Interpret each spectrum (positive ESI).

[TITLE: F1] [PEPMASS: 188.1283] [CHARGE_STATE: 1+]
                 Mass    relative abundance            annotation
               81.070                    12 C6H9+ (C3H9NO3 lost)
               86.097                    13 C5H12N+ (C4H6O3 lost)
               95.050                     6 C6H7O+ (C3H11NO2 lost)
               99.081                     4 C6H11O+ (C3H7NO2 lost)
              109.065                     4 C7H9O+ (C2H9NO2 lost)
              111.081                     4 C7H11O+ (C2H7NO2 lost)
              121.966                     8
              125.060                     5 C7H9O2+ (C2H9NO lost)
              132.102                     9 C6H14NO2+ (C3H4O lost)
              141.091                     7 C8H13O2+ (CH5NO lost)
              142.123                   100 C8H16NO+ (CH2O2 lost)
              143.127                    10
              153.091                     4 C9H13O2+ (H2O + NH3 lost)
              188.129                    10           precursor
ID: The ion is C9H18NO3+. It comes off at 0.7 min.

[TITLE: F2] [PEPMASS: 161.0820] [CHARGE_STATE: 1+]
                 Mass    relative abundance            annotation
               79.030                     9 C4H3N2+ (C4H6N2 lost)
               92.050                     8 C6H6N+ (C2H3N3 lost)
               93.045                    46 C5H5N2+ (C3H4N2 lost)
               95.061                    16 C5H7N2+ (C3H2N2 lost)
               96.045                    21
              105.034                     6
              108.056                     6 C5H6N3+ (C3H3N lost)
              111.056                     9
              119.060                    17 C7H7N2+ (CH2N2 lost)
              120.056                    80 C6H6N3+ (C2H3N lost)
              121.064                    23            C6H7N3+•
              134.071                    17  C7H8N3+ (HCN lost)
              136.050                     5
              161.082                   100           precursor
ID: The ion is C8H9N4+. It comes off at 0.3 min.

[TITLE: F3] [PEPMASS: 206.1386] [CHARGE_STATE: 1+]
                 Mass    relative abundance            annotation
               76.076                   100 C3H10NO+ (C6H10O3 lost)
               77.080                     4
               85.065                     5 C5H9O+ (C4H11NO3 lost)
               95.050                     6 C6H7O+ (C3H13NO3 lost)
              102.055                    30 C4H8NO2+ (C5H12O2 lost)
              103.076                     6 C5H11O2+ (C4H9NO2 lost)
              120.081                     4
              125.060                     5
              146.060                     4
              170.117                    21 C9H16NO2+ (2 H2O lost)
              171.065                     8
              188.128                    43 C9H18NO3+ (H2O lost)
              189.131                     5
              206.138                    90           precursor
ID: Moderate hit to Dexpanthenol, CC(C)(CO)C(O)C(=O)NCCCO; C9H19NO4 as [M+H]+. The formula is firmer than the structure. (Fatty Acyls). It comes off at 0.6 min.

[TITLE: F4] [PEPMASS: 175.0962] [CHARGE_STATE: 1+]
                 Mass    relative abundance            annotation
               87.045                    23 C4H7O2+ (C4H8O2 lost)
               97.065                    84 C6H9O+ (C2H6O3 lost)
               99.044                    24 C5H7O2+ (C3H8O2 lost)
              101.060                    26 C5H9O2+ (C3H6O2 lost)
              111.081                    77 C7H11O+ (CH2O2 + H2O lost)
              113.071                    24
              115.076                    96 C6H11O2+ (C2H4O2 lost)
              116.072                    23
              128.951                    22
              129.055                    32 C6H9O3+ (C2H6O lost)
              129.091                    30 C7H13O2+ (CH2O2 lost)
              139.075                   100 C8H11O2+ (2 H2O lost)
              157.086                    56 C8H13O3+ (H2O lost)
              159.076                    41
ID: Ion C8H15O4+, likely [M+H]+ of C8H14O4; structure open. It comes off at 0.6 min.

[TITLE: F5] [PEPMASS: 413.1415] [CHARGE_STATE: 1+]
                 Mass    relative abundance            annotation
              136.051                     5            C8H8O2+•
              140.068                     6
              181.051                     1
              184.075                     1
              185.045                     3             C8H9O5+
              189.054                     4            C11H9O3+
              239.090                     1
              246.127                     3
              250.080                     7        C11H15NaO5+•
              251.089                    14 C11H16NaO5+ (C6H10O5 lost)
              252.094                     2
              261.133                     1 C12H21O6+ (C5H5NaO4 lost)
              282.149                     4
              413.141                   100           precursor
ID: Ion C17H26NaO10+, likely [M+Na]+ of C17H26O10; structure open. It comes off at 0.7 min.
Possible structures for C17H26O10 [M+Na]+ (probability): COc1cc(CC(O)CO)cc(OC)c1OC1OC(CO)C(O)C(O)C1O: 0.48; other: 0.52

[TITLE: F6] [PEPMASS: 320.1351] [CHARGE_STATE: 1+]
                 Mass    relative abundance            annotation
               85.029                    30             C4H5O2+
               86.097                     5
               97.029                     9             C5H5O2+
              109.029                    53             C6H5O2+
              125.024                     6 C6H5O3+ (C7H17NO5 lost)
              127.039                     9 C6H7O3+ (C7H15NO5 lost)
              141.054                   100 C7H9O3+ (C6H13NO5 lost)
              142.058                     9
              145.051                     9
              157.050                    10 C7H9O4+ (C6H13NO4 lost)
              173.128                     5
              195.122                    27 C8H19O5+ (C5H3NO3 lost)
              240.181                     7
              259.115                     6
ID: Ion C13H22NO8+, likely [M+NH4]+ of C13H18O8; structure open. It comes off at 0.6 min.
Possible structures for C13H18O8 [M+NH4]+ (probability): Methoxybenzenediol + O-Hex, COc1cc(O)ccc1OC1OC(CO)C(O)C(O)C1O: 0.26; COc1cc(O)cc(OC2OC(CO)C(O)C(O)C2O)c1: 0.13; Tachioside, COc1cc(OC2OC(CO)C(O)C(O)C2O)ccc1O: 0.12; COc1ccc(O)c(OC2OC(CO)C(O)C(O)C2O)c1: 0.07; COc1c(O)cccc1OC1OC(CO)C(O)C(O)C1O: 0.06; other: 0.36

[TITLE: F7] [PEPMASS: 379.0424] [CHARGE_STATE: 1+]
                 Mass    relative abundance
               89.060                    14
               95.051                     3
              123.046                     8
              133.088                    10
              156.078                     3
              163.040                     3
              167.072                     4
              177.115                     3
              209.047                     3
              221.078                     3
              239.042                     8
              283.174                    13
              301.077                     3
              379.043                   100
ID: Unassigned. It comes off at 0.7 min.

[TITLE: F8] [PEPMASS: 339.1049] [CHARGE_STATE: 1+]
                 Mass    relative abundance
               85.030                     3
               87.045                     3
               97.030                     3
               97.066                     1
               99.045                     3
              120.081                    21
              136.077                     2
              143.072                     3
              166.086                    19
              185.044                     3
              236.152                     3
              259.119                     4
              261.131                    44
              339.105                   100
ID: Unassigned. It comes off at 0.6 min.

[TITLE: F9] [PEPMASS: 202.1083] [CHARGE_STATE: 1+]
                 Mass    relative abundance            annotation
              114.056                     4
              120.057                     8
              161.082                   100 C8H9N4+ (C2H3N lost)
              161.096                    13
              162.087                     8
              179.093                    42
              180.099                     3
              202.109                    14           precursor
ID: The ion is C10H12N5+. It comes off at 0.2 min.

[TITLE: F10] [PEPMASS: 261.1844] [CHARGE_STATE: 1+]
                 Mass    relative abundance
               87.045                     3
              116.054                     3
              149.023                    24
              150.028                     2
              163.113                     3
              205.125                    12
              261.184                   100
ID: No confident match or formula. It comes off at 0.5 min.

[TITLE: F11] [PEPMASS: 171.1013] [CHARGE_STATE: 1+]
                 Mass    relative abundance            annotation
               81.070                    54 C6H9+ (C3H6O3 lost)
               83.050                    41 C5H7O+ (C4H8O2 lost)
               89.071                    40
               95.050                   100 C6H7O+ (C3H8O2 lost)
               97.065                    49 C6H9O+ (C3H6O2 lost)
               99.081                    43 C6H11O+ (C3H4O2 lost)
              109.065                    53 C7H9O+ (C2H6O2 lost)
              111.044                    68 C6H7O2+ (C3H8O lost)
              111.081                    67 C7H11O+ (C2H4O2 lost)
              125.060                    99 C7H9O2+ (C2H6O lost)
              127.076                    35 C7H11O2+ (C2H4O lost)
              139.039                    65
              148.977                    90
              153.091                    72 C9H13O2+ (H2O lost)
ID: Ion C9H15O3+, likely [M+H]+ of C9H14O3; structure open. It comes off at 0.6 min.

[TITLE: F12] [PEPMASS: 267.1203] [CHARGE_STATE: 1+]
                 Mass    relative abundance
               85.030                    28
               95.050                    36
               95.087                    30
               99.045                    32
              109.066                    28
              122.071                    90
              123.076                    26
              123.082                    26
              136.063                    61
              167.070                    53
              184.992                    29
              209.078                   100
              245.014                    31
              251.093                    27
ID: Unassigned. It comes off at 0.8 min.

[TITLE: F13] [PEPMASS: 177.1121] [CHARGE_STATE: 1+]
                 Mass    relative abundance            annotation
               81.070                     7 C6H9+ (C2H8O4 lost)
               95.086                     7 C7H11+ (CH6O4 lost)
               97.065                   100 C6H9O+ (C2H8O3 lost)
               98.068                     7
              119.049                     5
              123.081                    10
              141.091                    82 C8H13O2+ (2 H2O lost)
              142.094                     9
ID: The ion is C8H17O4+. It comes off at 0.8 min.

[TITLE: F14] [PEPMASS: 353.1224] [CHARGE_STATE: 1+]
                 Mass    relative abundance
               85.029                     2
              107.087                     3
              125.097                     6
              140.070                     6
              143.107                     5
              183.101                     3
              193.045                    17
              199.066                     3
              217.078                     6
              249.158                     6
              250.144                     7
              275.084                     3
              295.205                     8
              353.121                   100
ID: Unknown. It comes off at 0.9 min.

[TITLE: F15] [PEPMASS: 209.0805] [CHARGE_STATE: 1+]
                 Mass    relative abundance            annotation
               87.045                    37 C4H7O2+ (C7H6O2 lost)
               97.065                    24 C6H9O+ (C5H4O3 lost)
              103.039                    33 C4H7O3+ (C7H6O lost)
              121.065                    20 C8H9O+ (C3H4O3 lost)
              137.060                    20 C8H9O2+ (C3H4O2 lost)
              143.998                    91
              149.060                    45 C9H9O2+ (C2H4O2 lost)
              162.008                    25
              167.070                   100 C9H11O3+ (C2H2O lost)
              177.054                    55 C10H9O3+ (CH4O lost)
              181.088                    31
              191.082                    30
              192.067                    18
              205.998                    19
ID: The ion is C11H13O4+. It comes off at 0.5 min.

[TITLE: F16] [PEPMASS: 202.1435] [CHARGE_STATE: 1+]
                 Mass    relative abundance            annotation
               86.061                   100 C4H8NO+ (C6H12O2 lost)
               87.045                    39 C4H7O2+ (C6H13NO lost)
               98.060                    22 C5H8NO+ (C5H12O2 lost)
               99.044                    81 C5H7O2+ (C5H13NO lost)
              104.071                    21 C4H10NO2+ (C6H10O lost)
              109.065                    34 C7H9O+ (C3H11NO2 lost)
              116.107                    18 C6H14NO+ (C4H6O2 lost)
              127.075                    17 C7H11O2+ (C3H9NO lost)
              141.091                    27 C8H13O2+ (C2H7NO lost)
              156.138                    25 C9H18NO+ (CH2O2 lost)
              169.086                    23
              184.097                    35
              184.133                    97 C10H18NO2+ (H2O lost)
              202.143                    30           precursor
ID: Ion C10H20NO3+, likely [M+H]+ of C10H19NO3; structure open. It comes off at 0.8 min.

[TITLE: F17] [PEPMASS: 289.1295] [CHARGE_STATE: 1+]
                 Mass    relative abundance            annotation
              111.044                     3 C6H7O2+ (C8H10N4O lost)
              123.044                    11 C7H7O2+ (C7H10N4O lost)
              127.039                     2
              135.044                    11 C8H7O2+ (C6H10N4O lost)
              139.039                    19 C7H7O3+ (C7H10N4 lost)
              151.039                     4 C8H7O3+ (C6H10N4 lost)
              176.118                     8 C10H14N3+ (C4H3NO3 lost)
              198.087                     3 C8H12N3O3+ (C6H5N lost)
              212.070                    13 C13H10NO2+ (CH7N3O lost)
              230.081                    58 C13H12NO3+ (CH5N3 lost)
              231.084                    12
              257.111                    11
              271.118                     8 C14H15N4O2+ (H2O lost)
              289.129                   100           precursor
ID: Ion C14H17N4O3+, likely [M+H]+ of C14H16N4O3; structure open. It comes off at 0.7 min.

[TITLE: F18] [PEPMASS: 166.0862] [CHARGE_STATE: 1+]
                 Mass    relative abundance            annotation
              103.054                     3
              120.081                   100 C8H10N+ (CH2O2 lost)
              121.084                    10
              131.049                     3
              166.086                     4           precursor
ID: The ion is C9H12NO2+. Likely class: Carboxylic acids and derivatives. It comes off at 0.6 min.

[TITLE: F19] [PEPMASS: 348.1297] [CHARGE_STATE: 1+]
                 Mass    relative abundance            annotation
               86.097                     4             C5H12N+
              173.131                     3
              176.082                    12 C9H10N3O+ (C6H8N2O4 lost)
              188.082                    11 C10H10N3O+ (C5H8N2O4 lost)
              203.092                    15 C10H11N4O+ (C5H7NO4 lost)
              214.061                    12 C11H8N3O2+ (C4H10N2O3 lost)
              216.088                    40 C10H10N5O+ (C5H8O4 lost)
              217.092                     5
              231.087                     5 C11H11N4O2+ (C4H7NO3 lost)
              259.083                    10 C12H11N4O3+ (C3H7NO2 lost)
              277.093                     7 C12H13N4O4+ (C3H5NO lost)
              303.108                    56 C14H15N4O4+ (CH3NO lost)
              304.111                    10
              348.130                   100           precursor
ID: [M+H]+ of C15H17N5O5: Kinetin Riboside, OCC1OC(n2cnc3c(NCc4ccco4)ncnc32)C(O)C1O, or an isomer much like it. It comes off at 0.6 min.
Possible structures for C15H17N5O5 [M+H]+ (probability): Kinetin Riboside, OCC1OC(n2cnc3c(NCc4ccco4)ncnc32)C(O)C1O: 0.48; CC#Cc1nc(N)c2c(C(N)=O)cn(C3OC(CO)C(O)C3O)c2n1: 0.06; other: 0.46

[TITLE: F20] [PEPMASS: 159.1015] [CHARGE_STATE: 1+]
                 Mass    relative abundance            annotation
               81.070                     8 C6H9+ (C2H6O3 lost)
               95.086                    10 C7H11+ (CH2O2 + H2O lost)
               97.065                   100 C6H9O+ (C2H6O2 lost)
               98.068                     8
              113.060                    10 C6H9O2+ (C2H6O lost)
              113.964                    16
              123.080                     8
              128.951                    11
              131.974                     6
              135.945                     6
              141.055                     5
              141.091                    46 C8H13O2+ (H2O lost)
              142.094                     5
              146.961                     7
ID: Ion C8H15O3+, likely [M+H]+ of C8H14O3; structure open. It comes off at 0.8 min.

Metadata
Source given for the study: drinking fountain
MS platform: Q Exactive
Preparation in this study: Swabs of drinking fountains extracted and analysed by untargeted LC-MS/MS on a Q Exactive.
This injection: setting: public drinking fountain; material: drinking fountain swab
Data set: Wide MS Course Human Habitat Group 5
MassIVE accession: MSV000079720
